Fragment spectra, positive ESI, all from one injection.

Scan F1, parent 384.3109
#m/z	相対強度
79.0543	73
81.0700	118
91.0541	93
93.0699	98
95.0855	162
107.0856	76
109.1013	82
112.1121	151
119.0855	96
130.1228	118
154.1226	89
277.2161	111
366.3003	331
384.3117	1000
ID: Composition C22H42NO4+; not identified further. Eluted at 574 s.
Peak assignments: 79.0543 = C6H7+; 81.0700 = C6H9+; 91.0541 = C7H7+; 93.0699 = C7H9+; 95.0855 = C7H11+; 107.0856 = C8H11+; 109.1013 = C8H13+; 112.1121 = C7H14N+; 119.0855 = C9H11+; 130.1228 = C7H16NO+; 154.1226 = C9H16NO+; 366.3003 = C22H40NO3+ loss of H2O; 384.3117 = C22H42NO4+ (precursor)

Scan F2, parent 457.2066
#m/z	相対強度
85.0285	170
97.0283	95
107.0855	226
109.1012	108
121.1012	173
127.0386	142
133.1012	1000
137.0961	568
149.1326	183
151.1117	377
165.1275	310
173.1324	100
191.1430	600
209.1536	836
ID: Likely formula C22H32O10 ([M+H]+, ion C22H33O10+). Class: Fatty Acyls. Eluted at 575 s.
Peak assignments: 85.0285 = C4H5O2+; 97.0283 = C5H5O2+; 107.0855 = C8H11+; 109.1012 = C8H13+; 121.1012 = C9H13+; 127.0386 = C6H7O3+; 133.1012 = C10H13+; 137.0961 = C9H13O+; 149.1326 = C11H17+; 151.1117 = C10H15O+; 165.1275 = C11H17O+; 173.1324 = C13H17+; 191.1430 = C13H19O+; 209.1536 = C13H21O2+
Possible structures for C22H32O10 [M+H]+ (probability): CC1=CC(=O)CC(C)(C)C1C=CC(C)OC1OC(COC(=O)CC(=O)O)C(O)C(O)C1O (in silico), p=19%; something else, p=81%

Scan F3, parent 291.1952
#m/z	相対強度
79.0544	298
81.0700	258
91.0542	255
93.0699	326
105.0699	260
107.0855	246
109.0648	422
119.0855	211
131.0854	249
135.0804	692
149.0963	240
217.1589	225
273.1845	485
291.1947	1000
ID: Composition C18H27O3+; not identified further. Eluted at 577 s.
Peak assignments: 79.0544 = C6H7+; 81.0700 = C6H9+; 91.0542 = C7H7+; 93.0699 = C7H9+ loss of C11H18O3; 105.0699 = C8H9+ loss of C10H18O3; 107.0855 = C8H11+ loss of C10H16O3; 109.0648 = C7H9O+ loss of C11H18O2; 119.0855 = C9H11+ loss of C9H16O3; 131.0854 = C10H11+ loss of C8H16O3; 135.0804 = C9H11O+ loss of C9H16O2; 149.0963 = C10H13O+ loss of C8H14O2; 217.1589 = C15H21O+ loss of C3H6O2; 273.1845 = C18H25O2+ loss of H2O; 291.1947 = C18H27O3+ (precursor)

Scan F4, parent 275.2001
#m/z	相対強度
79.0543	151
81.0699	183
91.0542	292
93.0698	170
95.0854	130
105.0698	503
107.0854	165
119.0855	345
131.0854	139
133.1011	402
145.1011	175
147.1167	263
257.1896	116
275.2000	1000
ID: Composition C18H27O2+; not identified further. Class: Fatty Acyls. Eluted at 578 s.
Peak assignments: 79.0543 = C6H7+ loss of C12H20O2; 81.0699 = C6H9+ loss of C12H18O2; 91.0542 = C7H7+ loss of C11H20O2; 93.0698 = C7H9+ loss of C11H18O2; 95.0854 = C7H11+ loss of C11H16O2; 105.0698 = C8H9+ loss of C10H18O2; 107.0854 = C8H11+ loss of C10H16O2; 119.0855 = C9H11+ loss of C9H16O2; 131.0854 = C10H11+ loss of C8H16O2; 133.1011 = C10H13+ loss of C8H14O2; 145.1011 = C11H13+ loss of C7H14O2; 147.1167 = C11H15+ loss of C7H12O2; 257.1896 = C18H25O+ loss of H2O; 275.2000 = C18H27O2+ (precursor)

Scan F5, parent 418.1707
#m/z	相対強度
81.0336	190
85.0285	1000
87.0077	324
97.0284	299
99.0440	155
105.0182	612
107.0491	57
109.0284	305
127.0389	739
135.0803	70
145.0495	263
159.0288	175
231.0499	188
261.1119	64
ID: Level 3: related to the [M+NH4]+ ion of a known compound, Cc1cc(OC2OC(COC(=O)CC(=O)O)C(O)C(O)C2O)c(C(C)C)cc1O, with -CH2 (-14.0157 Da). (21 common, 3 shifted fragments) So [M+NH4]+ of C18H24O10. Most simply one CH2 fewer (demethylated form or lower homolog), position undetermined. Treat the relationship as a lead only. Eluted at 579 s.
Peak assignments: 81.0336 = C5H5O+; 85.0285 = C4H5O2+; 87.0077 = C3H3O3+; 97.0284 = C5H5O2+; 99.0440 = C5H7O2+; 105.0182 = C3H5O4+; 109.0284 = C6H5O2+; 127.0389 = C6H7O3+; 135.0803 = C9H11O+; 145.0495 = C6H9O4+; 159.0288 = C6H7O5+; 231.0499 = C9H11O7+ loss of C9H17NO3

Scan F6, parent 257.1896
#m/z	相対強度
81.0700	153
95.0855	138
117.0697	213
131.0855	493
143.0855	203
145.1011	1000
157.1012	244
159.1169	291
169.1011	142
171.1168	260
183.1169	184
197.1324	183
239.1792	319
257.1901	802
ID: Composition C18H25O+; not identified further. Eluted at 580 s.
Peak assignments: 81.0700 = C6H9+ loss of C12H16O; 95.0855 = C7H11+ loss of C11H14O; 117.0697 = C9H9+ loss of C9H16O; 131.0855 = C10H11+ loss of C8H14O; 143.0855 = C11H11+ loss of C7H14O; 145.1011 = C11H13+ loss of C7H12O; 157.1012 = C12H13+ loss of C6H12O; 159.1169 = C12H15+ loss of C6H10O; 169.1011 = C13H13+ loss of C5H12O; 171.1168 = C13H15+ loss of C5H10O; 183.1169 = C14H15+ loss of C4H10O; 197.1324 = C15H17+ loss of C3H8O; 239.1792 = C18H23+ loss of H2O; 257.1901 = C18H25O+ (precursor)

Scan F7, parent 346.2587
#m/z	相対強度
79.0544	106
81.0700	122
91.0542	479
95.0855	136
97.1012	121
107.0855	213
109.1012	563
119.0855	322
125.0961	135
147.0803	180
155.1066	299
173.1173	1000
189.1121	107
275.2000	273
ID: Likely formula C18H32O5 ([M+NH4]+, ion C18H36NO5+). Class: Fatty Acyls. Eluted at 580 s.
Peak assignments: 79.0544 = C6H7+; 81.0700 = C6H9+; 91.0542 = C7H7+; 95.0855 = C7H11+; 97.1012 = C7H13+; 107.0855 = C8H11+; 109.1012 = C8H13+; 119.0855 = C9H11+; 125.0961 = C8H13O+; 147.0803 = C10H11O+ loss of C8H25NO4; 155.1066 = C9H15O2+ loss of C9H21NO3; 173.1173 = C9H17O3+ loss of C9H19NO2; 189.1121 = C9H17O4+ loss of C9H19NO; 275.2000 = C18H27O2+ loss of H9NO3

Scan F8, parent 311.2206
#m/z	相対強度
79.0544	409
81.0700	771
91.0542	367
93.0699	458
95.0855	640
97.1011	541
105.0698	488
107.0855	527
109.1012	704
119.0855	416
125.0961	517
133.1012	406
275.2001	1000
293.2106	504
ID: Composition C18H31O4+; not identified further. Class: Fatty Acyls. Eluted at 581 s.
Peak assignments: 79.0544 = C6H7+; 81.0700 = C6H9+; 91.0542 = C7H7+; 93.0699 = C7H9+; 95.0855 = C7H11+; 97.1011 = C7H13+; 105.0698 = C8H9+; 107.0855 = C8H11+; 109.1012 = C8H13+; 119.0855 = C9H11+ loss of C9H20O4; 125.0961 = C8H13O+ loss of C10H18O3; 133.1012 = C10H13+ loss of C8H18O4; 275.2001 = C18H27O2+ loss of 2 H2O; 293.2106 = C18H29O3+ loss of H2O

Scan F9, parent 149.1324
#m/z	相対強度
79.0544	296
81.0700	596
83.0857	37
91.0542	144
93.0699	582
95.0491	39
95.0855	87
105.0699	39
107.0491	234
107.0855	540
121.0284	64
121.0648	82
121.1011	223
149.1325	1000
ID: Composition C11H17+; not identified further. Eluted at 582 s.
Peak assignments: 79.0544 = C6H7+ loss of C5H10; 81.0700 = C6H9+ loss of C5H8; 83.0857 = C6H11+ loss of C5H6; 91.0542 = C7H7+ loss of C4H10; 93.0699 = C7H9+ loss of C4H8; 95.0855 = C7H11+ loss of C4H6; 105.0699 = C8H9+ loss of C3H8; 107.0855 = C8H11+ loss of C3H6; 121.1011 = C9H13+ loss of C2H4; 149.1325 = C11H17+ (precursor)

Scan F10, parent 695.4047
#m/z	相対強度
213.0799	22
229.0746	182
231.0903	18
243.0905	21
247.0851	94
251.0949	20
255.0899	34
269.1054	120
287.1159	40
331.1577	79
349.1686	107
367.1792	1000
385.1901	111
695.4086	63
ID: Not annotated. Eluted at 582 s.

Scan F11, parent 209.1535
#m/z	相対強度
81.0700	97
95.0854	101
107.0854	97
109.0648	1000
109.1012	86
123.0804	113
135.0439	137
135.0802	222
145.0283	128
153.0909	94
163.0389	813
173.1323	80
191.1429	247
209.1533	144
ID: Composition C13H21O2+; not identified further. May be an in-source fragment. Eluted at 583 s.
Peak assignments: 81.0700 = C6H9+ loss of C7H12O2; 95.0854 = C7H11+ loss of C6H10O2; 107.0854 = C8H11+ loss of C5H10O2; 109.0648 = C7H9O+ loss of C6H12O; 109.1012 = C8H13+ loss of C5H8O2; 123.0804 = C8H11O+ loss of C5H10O; 135.0802 = C9H11O+ loss of C4H10O; 153.0909 = C9H13O2+ loss of C4H8; 173.1323 = C13H17+ loss of 2 H2O; 191.1429 = C13H19O+ loss of H2O; 209.1533 = C13H21O2+ (precursor)

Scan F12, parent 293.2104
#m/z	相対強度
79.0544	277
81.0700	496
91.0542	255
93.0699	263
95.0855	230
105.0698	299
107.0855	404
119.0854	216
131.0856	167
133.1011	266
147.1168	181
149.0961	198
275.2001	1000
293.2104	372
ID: Composition C18H29O3+; not identified further. Class: Fatty Acyls. Eluted at 585 s.
Peak assignments: 79.0544 = C6H7+; 81.0700 = C6H9+; 91.0542 = C7H7+; 93.0699 = C7H9+; 95.0855 = C7H11+ loss of C11H18O3; 105.0698 = C8H9+ loss of C10H20O3; 107.0855 = C8H11+ loss of C10H18O3; 119.0854 = C9H11+ loss of C9H18O3; 131.0856 = C10H11+ loss of C8H18O3; 133.1011 = C10H13+ loss of C8H16O3; 147.1168 = C11H15+ loss of C7H14O3; 149.0961 = C10H13O+ loss of C8H16O2; 275.2001 = C18H27O2+ loss of H2O; 293.2104 = C18H29O3+ (precursor)

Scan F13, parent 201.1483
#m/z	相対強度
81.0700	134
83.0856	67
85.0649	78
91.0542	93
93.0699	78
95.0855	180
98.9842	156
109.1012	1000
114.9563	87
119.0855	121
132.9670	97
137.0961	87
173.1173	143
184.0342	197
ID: Likely formula C11H20O3 ([M+H]+, ion C11H21O3+). Class: Fatty Acyls. Eluted at 587 s.
Peak assignments: 81.0700 = C6H9+ loss of C5H12O3; 83.0856 = C6H11+ loss of C5H10O3; 85.0649 = C5H9O+ loss of C6H12O2; 91.0542 = C7H7+ loss of C4H14O3; 93.0699 = C7H9+ loss of C4H12O3; 95.0855 = C7H11+ loss of C4H10O3; 109.1012 = C8H13+ loss of C3H8O3; 119.0855 = C9H11+ loss of C2H10O3; 137.0961 = C9H13O+ loss of C2H8O2; 173.1173 = C9H17O3+ loss of C2H4
Possible structures for C11H20O3 [M+H]+ (probability): Ethyl 9-oxononanoate, CCOC(=O)CCCCCCCC=O, p=14%; something else, p=86%

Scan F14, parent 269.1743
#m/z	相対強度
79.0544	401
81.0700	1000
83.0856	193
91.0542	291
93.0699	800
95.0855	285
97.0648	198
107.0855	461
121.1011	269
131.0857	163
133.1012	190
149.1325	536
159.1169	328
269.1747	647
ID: Composition C15H25O4+; not identified further. Eluted at 588 s.
Peak assignments: 79.0544 = C6H7+ loss of C9H18O4; 81.0700 = C6H9+ loss of C9H16O4; 83.0856 = C6H11+ loss of C9H14O4; 91.0542 = C7H7+ loss of C8H18O4; 93.0699 = C7H9+ loss of C8H16O4; 95.0855 = C7H11+ loss of C8H14O4; 97.0648 = C6H9O+ loss of C9H16O3; 107.0855 = C8H11+ loss of C7H14O4; 121.1011 = C9H13+ loss of C6H12O4; 131.0857 = C10H11+ loss of C5H14O4; 133.1012 = C10H13+ loss of C5H12O4; 149.1325 = C11H17+ loss of C4H8O4; 159.1169 = C12H15+ loss of C3H10O4; 269.1747 = C15H25O4+ (precursor)

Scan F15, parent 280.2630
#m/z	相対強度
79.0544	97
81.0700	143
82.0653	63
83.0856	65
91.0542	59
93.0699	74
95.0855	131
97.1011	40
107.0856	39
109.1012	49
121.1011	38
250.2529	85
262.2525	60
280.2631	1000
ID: Composition C18H34NO+; not identified further. Eluted at 591 s.
Peak assignments: 79.0544 = C6H7+; 81.0700 = C6H9+ loss of C12H25NO; 82.0653 = C5H8N+ loss of C13H26O; 83.0856 = C6H11+ loss of C12H23NO; 91.0542 = C7H7+ loss of C11H27NO; 93.0699 = C7H9+ loss of C11H25NO; 95.0855 = C7H11+ loss of C11H23NO; 97.1011 = C7H13+ loss of C11H21NO; 107.0856 = C8H11+ loss of C10H23NO; 109.1012 = C8H13+ loss of C10H21NO; 121.1011 = C9H13+ loss of C9H21NO; 250.2529 = C17H32N+ loss of CH2O; 262.2525 = C18H32N+ loss of H2O; 280.2631 = C18H34NO+ (precursor)

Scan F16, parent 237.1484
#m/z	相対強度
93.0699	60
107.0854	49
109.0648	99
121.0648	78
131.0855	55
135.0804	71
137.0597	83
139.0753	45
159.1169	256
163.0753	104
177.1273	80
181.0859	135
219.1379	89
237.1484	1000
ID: Likely formula C14H20O3 ([M+H]+, ion C14H21O3+). Eluted at 591 s.
Peak assignments: 93.0699 = C7H9+ loss of C7H12O3; 107.0854 = C8H11+ loss of C6H10O3; 109.0648 = C7H9O+ loss of C7H12O2; 121.0648 = C8H9O+ loss of C6H12O2; 131.0855 = C10H11+ loss of C4H10O3; 135.0804 = C9H11O+ loss of C5H10O2; 137.0597 = C8H9O2+ loss of C6H12O; 139.0753 = C8H11O2+ loss of C6H10O; 159.1169 = C12H15+ loss of C2H6O3; 163.0753 = C10H11O2+ loss of C4H10O; 177.1273 = C12H17O+ loss of C2H4O2; 181.0859 = C10H13O3+ loss of C4H8; 219.1379 = C14H19O2+ loss of H2O; 237.1484 = C14H21O3+ (precursor)

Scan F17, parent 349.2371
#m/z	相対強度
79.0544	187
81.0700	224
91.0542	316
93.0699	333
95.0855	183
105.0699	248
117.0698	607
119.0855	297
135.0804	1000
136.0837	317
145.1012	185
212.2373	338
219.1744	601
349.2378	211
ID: Composition C21H33O4+; not identified further. Eluted at 592 s.
Peak assignments: 79.0544 = C6H7+; 81.0700 = C6H9+; 91.0542 = C7H7+; 93.0699 = C7H9+; 95.0855 = C7H11+; 105.0699 = C8H9+; 117.0698 = C9H9+; 119.0855 = C9H11+; 135.0804 = C9H11O+; 145.1012 = C11H13+; 219.1744 = C15H23O+ loss of C6H10O3; 349.2378 = C21H33O4+ (precursor)

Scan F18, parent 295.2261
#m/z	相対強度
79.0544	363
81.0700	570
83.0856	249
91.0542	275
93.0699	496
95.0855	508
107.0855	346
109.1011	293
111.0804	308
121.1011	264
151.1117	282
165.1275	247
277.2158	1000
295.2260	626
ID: Composition C18H31O3+; not identified further. Eluted at 593 s.
Peak assignments: 79.0544 = C6H7+; 81.0700 = C6H9+; 83.0856 = C6H11+; 91.0542 = C7H7+; 93.0699 = C7H9+; 95.0855 = C7H11+; 107.0855 = C8H11+ loss of C10H20O3; 109.1011 = C8H13+ loss of C10H18O3; 111.0804 = C7H11O+ loss of C11H20O2; 121.1011 = C9H13+ loss of C9H18O3; 151.1117 = C10H15O+ loss of C8H16O2; 165.1275 = C11H17O+ loss of C7H14O2; 277.2158 = C18H29O2+ loss of H2O; 295.2260 = C18H31O3+ (precursor)

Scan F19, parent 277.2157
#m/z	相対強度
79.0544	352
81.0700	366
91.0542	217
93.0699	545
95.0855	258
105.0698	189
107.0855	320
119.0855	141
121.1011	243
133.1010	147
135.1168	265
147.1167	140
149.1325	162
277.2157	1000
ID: Composition C18H29O2+; not identified further. Eluted at 593 s.
Peak assignments: 79.0544 = C6H7+ loss of C12H22O2; 81.0700 = C6H9+ loss of C12H20O2; 91.0542 = C7H7+ loss of C11H22O2; 93.0699 = C7H9+ loss of C11H20O2; 95.0855 = C7H11+ loss of C11H18O2; 105.0698 = C8H9+ loss of C10H20O2; 107.0855 = C8H11+ loss of C10H18O2; 119.0855 = C9H11+ loss of C9H18O2; 121.1011 = C9H13+ loss of C9H16O2; 133.1010 = C10H13+ loss of C8H16O2; 135.1168 = C10H15+ loss of C8H14O2; 147.1167 = C11H15+ loss of C7H14O2; 149.1325 = C11H17+ loss of C7H12O2; 277.2157 = C18H29O2+ (precursor)

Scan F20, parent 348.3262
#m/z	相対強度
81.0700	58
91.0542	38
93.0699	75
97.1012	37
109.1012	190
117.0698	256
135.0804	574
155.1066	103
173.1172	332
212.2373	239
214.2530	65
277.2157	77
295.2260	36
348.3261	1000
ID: Composition C23H42NO+; not identified further. Class: Benzene and substituted derivatives. Eluted at 593 s.
Peak assignments: 81.0700 = C6H9+; 91.0542 = C7H7+; 93.0699 = C7H9+; 97.1012 = C7H13+; 109.1012 = C8H13+; 117.0698 = C9H9+; 135.0804 = C9H11O+; 212.2373 = C14H30N+ loss of C9H12O; 214.2530 = C14H32N+ loss of C9H10O; 348.3261 = C23H42NO+ (precursor)
Possible structures for C23H42NO [M]+ (probability): dodecyl-[[2-(1-hydroxyethyl)phenyl]methyl]-dimethylazanium, CCCCCCCCCCCC[N+](C)(C)Cc1ccccc1C(C)O, p=15%; CCCCCCCCCCCC[N+](C)(C)C(C)C(O)c1ccccc1, p=5%; something else, p=80%

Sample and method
Organism or sample type: Solanum lycopersicum
Acquired on: Q Exactive
Preparation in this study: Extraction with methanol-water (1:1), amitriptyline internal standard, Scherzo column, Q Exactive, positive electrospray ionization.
Material: Seedling
Method: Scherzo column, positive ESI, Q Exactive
Time: 1 days post planting
Extract: methanol-water (1:1)
Title: Tomato Endophyte Positive Mode
Accession: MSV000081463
